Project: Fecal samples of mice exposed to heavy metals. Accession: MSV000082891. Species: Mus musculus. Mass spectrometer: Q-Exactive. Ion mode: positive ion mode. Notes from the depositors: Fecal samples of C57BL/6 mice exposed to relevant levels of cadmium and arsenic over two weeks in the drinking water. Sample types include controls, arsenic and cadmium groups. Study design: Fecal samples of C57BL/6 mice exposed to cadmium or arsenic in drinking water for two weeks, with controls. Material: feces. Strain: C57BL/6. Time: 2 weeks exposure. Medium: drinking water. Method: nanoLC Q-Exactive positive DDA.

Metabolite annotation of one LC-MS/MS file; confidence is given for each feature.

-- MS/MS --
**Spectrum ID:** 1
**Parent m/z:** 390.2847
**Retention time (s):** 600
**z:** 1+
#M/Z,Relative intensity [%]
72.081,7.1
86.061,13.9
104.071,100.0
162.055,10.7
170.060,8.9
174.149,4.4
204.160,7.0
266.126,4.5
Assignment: Ion formula probably C20H40NO6+. Another ion of the same compound would help confirm this.
Assigned peaks: 72.081 = C4H10N+ | 86.061 = C4H8NO+ | 104.071 = C4H10NO2+ | 162.055 = C9H8NO2+ | 174.149 = C9H20NO2+ | 204.160 = C10H22NO3+

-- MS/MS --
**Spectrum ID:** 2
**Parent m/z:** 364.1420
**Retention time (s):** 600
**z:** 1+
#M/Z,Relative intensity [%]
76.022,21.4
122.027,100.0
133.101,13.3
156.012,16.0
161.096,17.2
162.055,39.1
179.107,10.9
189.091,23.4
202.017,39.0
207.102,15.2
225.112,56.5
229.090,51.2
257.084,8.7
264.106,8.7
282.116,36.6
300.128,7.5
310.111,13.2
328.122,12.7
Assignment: Likely formula C15H25NO7S ([M+H]+, ion C15H26NO7S+). Class: Carboxylic acids and derivatives.
Assigned peaks: 76.022 = C2H6NS+ | 122.027 = C3H8NO2S+ | 133.101 = C10H13+ | 156.012 = C6H6NO2S+ | 161.096 = C11H13O+ | 162.055 = C9H8NO2+ | 179.107 = C11H15O2+ | 189.091 = C12H13O2+ | 202.017 = C7H8NO4S+ | 207.102 = C12H15O3+ | 225.112 = C12H17O4+ | 229.090 = C11H17O3S+ | 257.084 = C12H17O4S+ | 264.106 = C14H18NO2S+ | 282.116 = C14H20NO3S+ (CH6O4 lost) | 300.128 = C14H22NO4S+ (CH2O2 + H2O lost) | 310.111 = C15H20NO4S+ (3 H2O lost) | 328.122 = C15H22NO5S+ (2 H2O lost)

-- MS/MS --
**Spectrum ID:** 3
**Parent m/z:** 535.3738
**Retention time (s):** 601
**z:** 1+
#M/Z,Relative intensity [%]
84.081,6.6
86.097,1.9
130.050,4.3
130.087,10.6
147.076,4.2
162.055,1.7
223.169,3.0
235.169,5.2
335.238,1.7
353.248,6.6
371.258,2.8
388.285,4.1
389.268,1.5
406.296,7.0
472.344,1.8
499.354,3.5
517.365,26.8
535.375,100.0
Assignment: Likely formula C30H50N2O6 ([M+H]+, ion C30H51N2O6+). Class: Steroids and steroid derivatives.
Assigned peaks: 84.081 = C5H10N+ | 86.097 = C5H12N+ | 130.050 = C5H8NO3+ | 130.087 = C6H12NO2+ | 147.076 = C5H11N2O3+ | 162.055 = C9H8NO2+ | 223.169 = C14H23O2+ | 235.169 = C15H23O2+ | 371.258 = C24H35O3+ | 388.285 = C24H38NO3+ | 389.268 = C19H37N2O6+ | 406.296 = C24H40NO4+ | 472.344 = C29H46NO4+ (CH5NO2 lost) | 499.354 = C30H47N2O4+ (2 H2O lost) | 517.365 = C30H49N2O5+ (H2O lost) | 535.375 = C30H51N2O6+ (precursor)

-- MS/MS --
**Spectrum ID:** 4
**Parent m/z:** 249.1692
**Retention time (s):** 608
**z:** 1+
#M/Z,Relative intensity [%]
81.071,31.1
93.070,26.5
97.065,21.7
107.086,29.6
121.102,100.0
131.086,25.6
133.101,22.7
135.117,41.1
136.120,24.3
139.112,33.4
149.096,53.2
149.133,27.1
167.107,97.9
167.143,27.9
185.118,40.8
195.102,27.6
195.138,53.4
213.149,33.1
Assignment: Composition C12H25O5+; not identified further. Another ion of the same compound would help confirm this.
Assigned peaks: 81.071 = C6H9+ | 93.070 = C7H9+ | 97.065 = C6H9O+ | 107.086 = C8H11+ | 121.102 = C9H13+ | 131.086 = C10H11+ | 133.101 = C10H13+ | 135.117 = C10H15+ | 139.112 = C9H15O+ | 149.096 = C10H13O+ | 149.133 = C11H17+ | 167.107 = C10H15O2+ (C2H10O3 lost) | 167.143 = C11H19O+ (CH6O4 lost) | 185.118 = C10H17O3+ (C2H8O2 lost) | 195.138 = C12H19O2+ (3 H2O lost) | 213.149 = C12H21O3+ (2 H2O lost)

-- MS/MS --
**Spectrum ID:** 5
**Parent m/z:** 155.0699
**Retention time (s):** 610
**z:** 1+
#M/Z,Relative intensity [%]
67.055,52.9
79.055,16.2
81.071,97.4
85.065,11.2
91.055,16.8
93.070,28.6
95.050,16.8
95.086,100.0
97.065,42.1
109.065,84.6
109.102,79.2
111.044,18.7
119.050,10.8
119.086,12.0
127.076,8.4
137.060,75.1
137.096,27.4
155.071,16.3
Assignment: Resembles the [M+H]+ spectrum of 2-(hydroxymethyl)benzoic acid (O=C(O)c1ccccc1CO, m/z 153.0546); the precursor differs by +H2. Likely C8H10O3, observed as [M+H]+. Likely change: two more hydrogens (a reduced form). Treat the relationship as a lead only.
Assigned peaks: 67.055 = C5H7+ (C3H4O3 lost) | 79.055 = C6H7+ (C2H4O3 lost) | 81.071 = C6H9+ (C2H2O3 lost) | 85.065 = C5H9O+ (C3H2O2 lost) | 91.055 = C7H7+ (CH2O2 + H2O lost) | 93.070 = C7H9+ (CH2O3 lost) | 95.050 = C6H7O+ (C2H4O2 lost) | 97.065 = C6H9O+ (C2H2O2 lost) | 109.065 = C7H9O+ (CH2O2 lost) | 111.044 = C6H7O2+ (C2H4O lost) | 127.076 = C7H11O2+ (CO lost) | 137.060 = C8H9O2+ (H2O lost) | 155.071 = C8H11O3+ (precursor)

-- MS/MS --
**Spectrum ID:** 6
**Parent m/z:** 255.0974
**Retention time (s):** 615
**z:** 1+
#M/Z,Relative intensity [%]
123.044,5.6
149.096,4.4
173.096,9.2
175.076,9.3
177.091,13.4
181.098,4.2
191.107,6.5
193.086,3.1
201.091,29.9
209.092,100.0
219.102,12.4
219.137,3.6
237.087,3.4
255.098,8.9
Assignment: Ion formula probably C11H15N2O5+.
Assigned peaks: 123.044 = C7H7O2+ | 149.096 = C10H13O+ | 181.098 = C9H13N2O2+ (C2H2O3 lost) | 209.092 = C10H13N2O3+ (CH2O2 lost) | 255.098 = C11H15N2O5+ (precursor)

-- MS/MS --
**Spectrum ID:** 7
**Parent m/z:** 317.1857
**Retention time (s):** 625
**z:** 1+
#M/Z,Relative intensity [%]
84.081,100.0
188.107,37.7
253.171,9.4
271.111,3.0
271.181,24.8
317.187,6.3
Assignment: Best formula C18H24N2O3 as [M+H]+; not identified further.
Assigned peaks: 84.081 = C5H10N+ | 188.107 = C12H14NO+ | 253.171 = C17H21N2+ (CH2O2 + H2O lost) | 271.181 = C17H23N2O+ (CH2O2 lost) | 317.187 = C18H25N2O3+ (precursor)

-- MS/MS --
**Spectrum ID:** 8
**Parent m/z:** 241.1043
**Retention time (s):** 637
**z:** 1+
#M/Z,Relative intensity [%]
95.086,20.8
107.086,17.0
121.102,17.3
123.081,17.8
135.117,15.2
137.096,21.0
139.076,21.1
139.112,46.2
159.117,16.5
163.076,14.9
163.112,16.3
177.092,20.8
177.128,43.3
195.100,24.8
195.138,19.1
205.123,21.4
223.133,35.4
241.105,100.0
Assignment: Composition C10H18NaO5+; not identified further. Another ion of the same compound would help confirm this.
Assigned peaks: 95.086 = C7H11+ | 107.086 = C8H11+ | 121.102 = C9H13+ | 123.081 = C8H11O+ | 137.096 = C9H13O+ | 139.076 = C8H11O2+ | 139.112 = C9H15O+ | 163.076 = C10H11O2+ (H7NaO3 lost) | 195.100 = C9H16NaO3+ (CH2O2 lost) | 241.105 = C10H18NaO5+ (precursor)
